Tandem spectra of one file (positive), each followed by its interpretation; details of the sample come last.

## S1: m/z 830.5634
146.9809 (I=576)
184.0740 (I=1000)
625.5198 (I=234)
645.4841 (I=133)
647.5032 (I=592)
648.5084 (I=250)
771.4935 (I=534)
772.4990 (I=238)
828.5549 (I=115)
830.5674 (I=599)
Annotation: Ion formula C46H82NNaO8P+; adduct and structure open. Class: Glycerophospholipids. Elutes at 545 s.
Peak formulas, by exact mass: m/z 830.5674 precursor; m/z 771.4935 C43H73NaO8P+; m/z 645.4841 C34H71NaO7P+

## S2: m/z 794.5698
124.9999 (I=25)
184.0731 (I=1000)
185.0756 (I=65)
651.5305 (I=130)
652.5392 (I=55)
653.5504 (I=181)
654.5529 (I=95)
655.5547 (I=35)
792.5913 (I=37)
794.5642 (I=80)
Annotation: Ion formula C45H81NO8P+; adduct and structure open. Elutes at 556 s.
Peak formulas, by exact mass: m/z 794.5642 precursor; m/z 184.0731 C5H15NO4P+

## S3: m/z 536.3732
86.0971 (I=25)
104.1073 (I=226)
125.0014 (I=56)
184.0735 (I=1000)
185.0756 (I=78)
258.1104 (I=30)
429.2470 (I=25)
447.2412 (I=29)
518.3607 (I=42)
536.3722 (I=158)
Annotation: Fragments are those of a lysophosphatidylcholine. Mass fits LPC 19:1, C27H54NO7P, as [M+H]+. Elutes at 422 s.
Peak formulas, by exact mass: m/z 536.3722 precursor; m/z 518.3607 C27H53NO6P+; m/z 184.0735 C5H15NO4P+; m/z 104.1073 C5H14NO+

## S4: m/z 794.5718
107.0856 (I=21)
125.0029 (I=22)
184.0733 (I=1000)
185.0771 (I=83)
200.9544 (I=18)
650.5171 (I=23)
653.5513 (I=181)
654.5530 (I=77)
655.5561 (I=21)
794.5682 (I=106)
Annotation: Ion formula C45H81NO8P+; adduct and structure open. Elutes at 457 s.
Peak formulas, by exact mass: m/z 794.5682 precursor; m/z 653.5513 C43H73O4+; m/z 184.0733 C5H15NO4P+

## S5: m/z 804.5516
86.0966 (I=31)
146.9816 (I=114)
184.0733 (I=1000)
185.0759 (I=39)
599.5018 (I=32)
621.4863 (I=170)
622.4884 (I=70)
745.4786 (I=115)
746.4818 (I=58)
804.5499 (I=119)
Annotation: [M+H]+ of PC 38:7, C46H78NO8P. Elutes at 529 s.
Peak formulas, by exact mass: m/z 804.5499 precursor; m/z 621.4863 C34H70O7P+; m/z 184.0733 C5H15NO4P+

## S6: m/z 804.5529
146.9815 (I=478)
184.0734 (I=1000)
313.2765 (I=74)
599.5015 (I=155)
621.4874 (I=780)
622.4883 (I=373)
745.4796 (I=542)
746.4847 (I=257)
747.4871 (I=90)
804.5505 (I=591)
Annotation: Ion formula C44H80NNaO8P+; adduct and structure open. Elutes at 441 s.
Peak formulas, by exact mass: m/z 804.5505 precursor; m/z 745.4796 C41H71NaO8P+; m/z 599.5015 C37H68NaO4+; m/z 146.9815 C2H5NaO4P+

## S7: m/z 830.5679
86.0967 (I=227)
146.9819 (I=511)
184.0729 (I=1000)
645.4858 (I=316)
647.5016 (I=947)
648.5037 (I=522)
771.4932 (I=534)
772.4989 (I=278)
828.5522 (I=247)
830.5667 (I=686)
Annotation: Ion formula C46H82NNaO8P+; adduct and structure open. Elutes at 515 s.
Peak formulas, by exact mass: m/z 830.5667 precursor; m/z 771.4932 C43H73NaO8P+; m/z 146.9819 C2H5NaO4P+; m/z 86.0967 C5H12N+

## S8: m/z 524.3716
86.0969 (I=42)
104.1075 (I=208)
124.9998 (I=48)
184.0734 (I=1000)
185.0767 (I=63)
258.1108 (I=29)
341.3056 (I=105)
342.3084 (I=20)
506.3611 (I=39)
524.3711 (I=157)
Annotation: lysophosphatidylcholine; LPC 18:0; C26H54NO7P; [M+H]+. Elutes at 432 s.
Peak formulas, by exact mass: m/z 524.3711 precursor; m/z 341.3056 C21H41O3+; m/z 184.0734 C5H15NO4P+; m/z 124.9998 C2H6O4P+; m/z 104.1075 C5H14NO+; m/z 86.0969 C5H12N+

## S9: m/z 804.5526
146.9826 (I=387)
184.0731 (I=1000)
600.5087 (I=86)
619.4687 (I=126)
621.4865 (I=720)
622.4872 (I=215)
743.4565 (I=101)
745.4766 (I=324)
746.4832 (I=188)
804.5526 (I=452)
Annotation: Ion formula C44H80NNaO8P+; adduct and structure open. Elutes at 424 s.
Peak formulas, by exact mass: m/z 804.5526 precursor; m/z 619.4687 C32H69NaO7P+; m/z 600.5087 C33H72NNaO4P+; m/z 146.9826 C2H5NaO4P+

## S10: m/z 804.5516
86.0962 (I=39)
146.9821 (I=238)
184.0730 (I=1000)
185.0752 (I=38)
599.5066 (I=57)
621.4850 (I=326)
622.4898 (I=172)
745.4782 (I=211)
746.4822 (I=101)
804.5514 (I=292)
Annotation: Ion formula C44H80NNaO8P+; adduct and structure open. Class: Glycerophospholipids. Elutes at 496 s.
Peak formulas, by exact mass: m/z 804.5514 precursor; m/z 745.4782 C41H71NaO8P+; m/z 146.9821 C2H5NaO4P+

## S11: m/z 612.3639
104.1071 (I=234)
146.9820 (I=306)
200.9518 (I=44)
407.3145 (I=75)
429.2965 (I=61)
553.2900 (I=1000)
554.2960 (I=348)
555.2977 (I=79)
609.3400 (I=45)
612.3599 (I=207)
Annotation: [M+Na]+ of PC 22:2, C30H56NO8P. Elutes at 421 s.
Peak formulas, by exact mass: m/z 612.3599 precursor; m/z 553.2900 C27H47NaO8P+; m/z 407.3145 C23H44NaO4+; m/z 146.9820 C2H5NaO4P+; m/z 104.1071 C5H14NO+

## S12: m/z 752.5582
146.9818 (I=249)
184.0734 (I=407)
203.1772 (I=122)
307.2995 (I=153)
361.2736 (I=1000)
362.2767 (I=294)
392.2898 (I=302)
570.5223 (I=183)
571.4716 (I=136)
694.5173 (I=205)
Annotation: Ion formula C43H79NO7P+; adduct and structure open. Elutes at 565 s.
Peak formulas, by exact mass: m/z 694.5173 C40H73NO6P+; m/z 571.4716 C37H63O4+; m/z 361.2736 C23H37O3+; m/z 307.2995 C21H39O+; m/z 184.0734 C5H15NO4P+

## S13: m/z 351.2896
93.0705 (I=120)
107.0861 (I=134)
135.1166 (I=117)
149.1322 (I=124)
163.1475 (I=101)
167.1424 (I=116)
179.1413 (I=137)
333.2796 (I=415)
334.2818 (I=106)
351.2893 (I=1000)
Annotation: Ion formula C22H39O3+; adduct and structure open. Elutes at 527 s.
Peak formulas, by exact mass: m/z 351.2893 precursor; m/z 333.2796 C22H37O2+; m/z 167.1424 C11H19O+; m/z 163.1475 C12H19+; m/z 149.1322 C11H17+; m/z 135.1166 C10H15+; m/z 107.0861 C8H11+; m/z 93.0705 C7H9+

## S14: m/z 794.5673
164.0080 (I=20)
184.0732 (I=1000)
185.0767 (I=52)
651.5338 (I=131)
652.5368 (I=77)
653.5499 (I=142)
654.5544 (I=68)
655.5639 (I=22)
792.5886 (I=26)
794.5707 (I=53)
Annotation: Ion formula C45H81NO8P+; adduct and structure open. Class: Glycerophospholipids. Elutes at 542 s.
Peak formulas, by exact mass: m/z 794.5707 precursor; m/z 651.5338 C36H76O7P+; m/z 184.0732 C5H15NO4P+

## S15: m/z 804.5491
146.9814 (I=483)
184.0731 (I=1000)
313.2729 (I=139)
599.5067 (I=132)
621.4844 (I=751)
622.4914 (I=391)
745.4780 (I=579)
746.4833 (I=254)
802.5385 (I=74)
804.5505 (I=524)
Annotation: Ion formula C44H80NNaO8P+; adduct and structure open. Elutes at 439 s.
Peak formulas, by exact mass: m/z 804.5505 precursor; m/z 745.4780 C41H71NaO8P+; m/z 599.5067 C42H65NO+•; m/z 146.9814 C2H5NaO4P+

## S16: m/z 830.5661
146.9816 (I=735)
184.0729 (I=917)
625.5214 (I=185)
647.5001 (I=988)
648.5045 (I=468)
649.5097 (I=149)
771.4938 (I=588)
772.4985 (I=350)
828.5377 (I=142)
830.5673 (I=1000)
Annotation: Ion formula C46H82NNaO8P+; adduct and structure open. Class: Glycerophospholipids. Elutes at 577 s.
Peak formulas, by exact mass: m/z 830.5673 precursor; m/z 771.4938 C43H73NaO8P+; m/z 647.5001 C34H73NaO7P+; m/z 625.5214 C41H69O4+; m/z 146.9816 C2H5NaO4P+

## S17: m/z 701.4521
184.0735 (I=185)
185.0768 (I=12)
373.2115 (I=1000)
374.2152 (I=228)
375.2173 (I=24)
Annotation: Unassigned. Elutes at 482 s.

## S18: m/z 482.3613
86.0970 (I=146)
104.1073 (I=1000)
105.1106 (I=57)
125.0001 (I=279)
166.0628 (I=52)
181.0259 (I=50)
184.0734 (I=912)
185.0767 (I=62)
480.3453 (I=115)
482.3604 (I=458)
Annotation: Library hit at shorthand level: LPC O-16:0 | C24H52NO6P | [M+H]+. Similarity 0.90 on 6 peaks. Elutes at 406 s.
Peak formulas, by exact mass: m/z 482.3604 precursor; m/z 184.0734 C5H15NO4P+; m/z 166.0628 C5H13NO3P+; m/z 125.0001 C2H6O4P+; m/z 104.1073 C5H14NO+; m/z 86.0970 C5H12N+

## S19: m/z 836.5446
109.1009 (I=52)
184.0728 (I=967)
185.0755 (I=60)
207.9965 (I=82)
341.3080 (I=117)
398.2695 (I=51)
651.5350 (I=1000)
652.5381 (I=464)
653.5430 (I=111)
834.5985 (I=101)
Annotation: PS 40:6, C46H78NO10P, [M+H]+; phosphatidylserine by its class-specific fragments. Elutes at 550 s.
Peak formulas, by exact mass: m/z 398.2695 C25H36NO3+; m/z 341.3080 C24H39N+•; m/z 109.1009 C8H13+

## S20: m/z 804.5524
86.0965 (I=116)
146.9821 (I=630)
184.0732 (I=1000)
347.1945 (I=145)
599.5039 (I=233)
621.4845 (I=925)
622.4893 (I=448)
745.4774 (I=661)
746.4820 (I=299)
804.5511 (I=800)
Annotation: Ion formula C44H80NNaO8P+; adduct and structure open. Class: Glycerophospholipids. Elutes at 466 s.
Peak formulas, by exact mass: m/z 804.5511 precursor; m/z 745.4774 C41H71NaO8P+; m/z 146.9821 C2H5NaO4P+; m/z 86.0965 C5H12N+

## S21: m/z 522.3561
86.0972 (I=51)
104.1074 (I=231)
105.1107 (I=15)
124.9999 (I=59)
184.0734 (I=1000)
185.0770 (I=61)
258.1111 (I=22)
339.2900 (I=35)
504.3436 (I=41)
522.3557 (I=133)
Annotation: [M+H]+ of LPC 18:1, C26H52NO7P (rule-based lipid annotation). Elutes at 406 s.
Peak formulas, by exact mass: m/z 522.3557 precursor; m/z 184.0734 C5H15NO4P+; m/z 124.9999 C2H6O4P+; m/z 104.1074 C5H14NO+; m/z 86.0972 C5H12N+

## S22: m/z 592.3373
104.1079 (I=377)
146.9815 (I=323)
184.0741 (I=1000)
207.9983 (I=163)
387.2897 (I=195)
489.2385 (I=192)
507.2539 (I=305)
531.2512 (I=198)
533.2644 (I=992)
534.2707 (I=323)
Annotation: Ion formula C30H52NNaO7P+; adduct and structure open. Elutes at 403 s.
Peak formulas, by exact mass: m/z 533.2644 C27H43NaO7P+; m/z 489.2385 C25H39NaO6P+; m/z 387.2897 C25H39O3+; m/z 207.9983 C3H8NNaO6P+; m/z 146.9815 C2H5NaO4P+; m/z 104.1079 C5H14NO+

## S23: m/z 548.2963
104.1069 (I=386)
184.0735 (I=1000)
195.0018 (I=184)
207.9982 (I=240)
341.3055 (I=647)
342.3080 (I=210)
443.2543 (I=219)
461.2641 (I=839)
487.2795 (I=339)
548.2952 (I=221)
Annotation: Ion formula C24H48NNaO9P+; adduct and structure open. Class: Glycerophospholipids. Elutes at 445 s.
Peak formulas, by exact mass: m/z 548.2952 precursor; m/z 487.2795 C23H45NaO7P+; m/z 461.2641 C21H43NaO7P+; m/z 443.2543 C21H41NaO6P+; m/z 341.3055 C21H41O3+; m/z 207.9982 C3H8NNaO6P+; m/z 104.1069 C5H14NO+

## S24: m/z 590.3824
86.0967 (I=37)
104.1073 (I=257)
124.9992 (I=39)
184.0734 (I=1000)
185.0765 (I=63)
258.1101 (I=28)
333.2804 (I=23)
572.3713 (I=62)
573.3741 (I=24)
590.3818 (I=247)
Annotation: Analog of LPC 18:2; mass difference +70.0419, +C4H6O. (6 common, 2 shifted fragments) That gives C30H56NO8P ([M+H]+). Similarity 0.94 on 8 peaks. Elutes at 419 s.
Peak formulas, by exact mass: m/z 590.3818 precursor; m/z 572.3713 C30H55NO7P+; m/z 184.0734 C5H15NO4P+; m/z 124.9992 C2H6O4P+; m/z 104.1073 C5H14NO+; m/z 86.0967 C5H12N+

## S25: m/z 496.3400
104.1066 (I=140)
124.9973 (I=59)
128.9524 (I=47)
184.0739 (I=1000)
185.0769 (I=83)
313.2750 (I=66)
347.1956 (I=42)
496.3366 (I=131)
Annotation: Fragments are those of a lysophosphatidylcholine. Mass fits LPC 16:0, C24H50NO7P, as [M+H]+. The spectrum gives chain length, not branching or attachment site. Elutes at 462 s.
Peak formulas, by exact mass: m/z 496.3366 precursor; m/z 313.2750 C19H37O3+; m/z 184.0739 C5H15NO4P+; m/z 104.1066 C5H14NO+

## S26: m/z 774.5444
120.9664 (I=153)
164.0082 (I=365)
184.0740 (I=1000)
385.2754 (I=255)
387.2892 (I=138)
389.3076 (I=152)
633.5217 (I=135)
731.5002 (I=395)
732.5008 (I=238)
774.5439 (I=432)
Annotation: Precursor ion composition C45H77NO7P+; no structure assigned. Elutes at 535 s.
Peak formulas, by exact mass: m/z 774.5439 precursor; m/z 731.5002 C43H72O7P+; m/z 389.3076 C28H39N+•; m/z 387.2892 C25H39O3+; m/z 385.2754 C25H37O3+; m/z 184.0740 C5H15NO4P+

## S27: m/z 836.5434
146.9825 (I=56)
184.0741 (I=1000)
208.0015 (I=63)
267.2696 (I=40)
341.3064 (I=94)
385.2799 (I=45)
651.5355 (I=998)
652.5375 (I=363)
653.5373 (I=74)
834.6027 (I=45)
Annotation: Ion C46H79NO10P+, likely [M+H]+ of C46H78NO10P; structure open. Elutes at 552 s.
Peak formulas, by exact mass: m/z 341.3064 C21H41O3+; m/z 208.0015 C5H7NO6P+; m/z 184.0741 C5H15NO4P+

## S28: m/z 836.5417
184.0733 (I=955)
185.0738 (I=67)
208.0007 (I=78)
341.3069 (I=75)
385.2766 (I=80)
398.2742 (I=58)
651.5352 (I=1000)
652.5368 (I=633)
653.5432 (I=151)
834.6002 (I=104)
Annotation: Ion C46H79NO10P+, likely [M+H]+ of C46H78NO10P; structure open. Elutes at 548 s.
Peak formulas, by exact mass: m/z 208.0007 C5H7NO6P+; m/z 184.0733 C5H15NO4P+

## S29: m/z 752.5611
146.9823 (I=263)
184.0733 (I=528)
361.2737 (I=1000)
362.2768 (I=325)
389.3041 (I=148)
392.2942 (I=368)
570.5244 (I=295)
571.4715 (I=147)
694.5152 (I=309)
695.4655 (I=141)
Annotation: Ion formula C43H79NO7P+; adduct and structure open. Elutes at 534 s.
Peak formulas, by exact mass: m/z 571.4715 C37H63O4+; m/z 570.5244 C38H68NO2+; m/z 392.2942 C20H43NO4P+; m/z 361.2737 C23H37O3+; m/z 184.0733 C5H15NO4P+

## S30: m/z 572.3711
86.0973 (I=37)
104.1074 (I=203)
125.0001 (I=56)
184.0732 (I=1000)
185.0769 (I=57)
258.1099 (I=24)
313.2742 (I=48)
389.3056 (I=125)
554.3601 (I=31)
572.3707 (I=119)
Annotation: Level 3: LPC 22:4 | C30H54NO7P | [M+H]+. Elutes at 412 s.
Peak formulas, by exact mass: m/z 572.3707 precursor; m/z 389.3056 C25H41O3+; m/z 313.2742 C19H37O3+; m/z 184.0732 C5H15NO4P+; m/z 125.0001 C2H6O4P+; m/z 104.1074 C5H14NO+

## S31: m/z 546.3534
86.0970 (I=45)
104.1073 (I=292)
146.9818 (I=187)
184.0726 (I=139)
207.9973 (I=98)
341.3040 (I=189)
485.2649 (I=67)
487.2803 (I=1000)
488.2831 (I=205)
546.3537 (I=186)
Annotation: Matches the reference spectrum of LPC 18:0: C26H54NO7P, ion [M+Na]+. Branching and the place of the chain on the backbone are not determined. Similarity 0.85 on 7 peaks. Elutes at 432 s.
Peak formulas, by exact mass: m/z 546.3537 precursor; m/z 487.2803 C23H45NaO7P+; m/z 184.0726 C9H12O4+•; m/z 146.9818 C2H5NaO4P+; m/z 104.1073 C5H14NO+

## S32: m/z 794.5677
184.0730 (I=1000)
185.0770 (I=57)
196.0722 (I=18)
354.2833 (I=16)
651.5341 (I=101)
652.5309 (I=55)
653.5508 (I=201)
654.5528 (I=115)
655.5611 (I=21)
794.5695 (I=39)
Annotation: Ion formula C45H81NO8P+; adduct and structure open. Elutes at 562 s.
Peak formulas, by exact mass: m/z 794.5695 precursor; m/z 653.5508 C43H73O4+; m/z 652.5309 C42H70NO4+; m/z 184.0730 C5H15NO4P+

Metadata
Species: Kyphosus cinerascens
Acquired on: maXis
Preparation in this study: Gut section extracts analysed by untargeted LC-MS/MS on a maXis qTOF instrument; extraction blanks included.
Sample: setting: wild-caught; treatment: wild diet; material: pyloric caeca
Study: Kyphosid gut samples from Kona monodiet trials Feb 2020
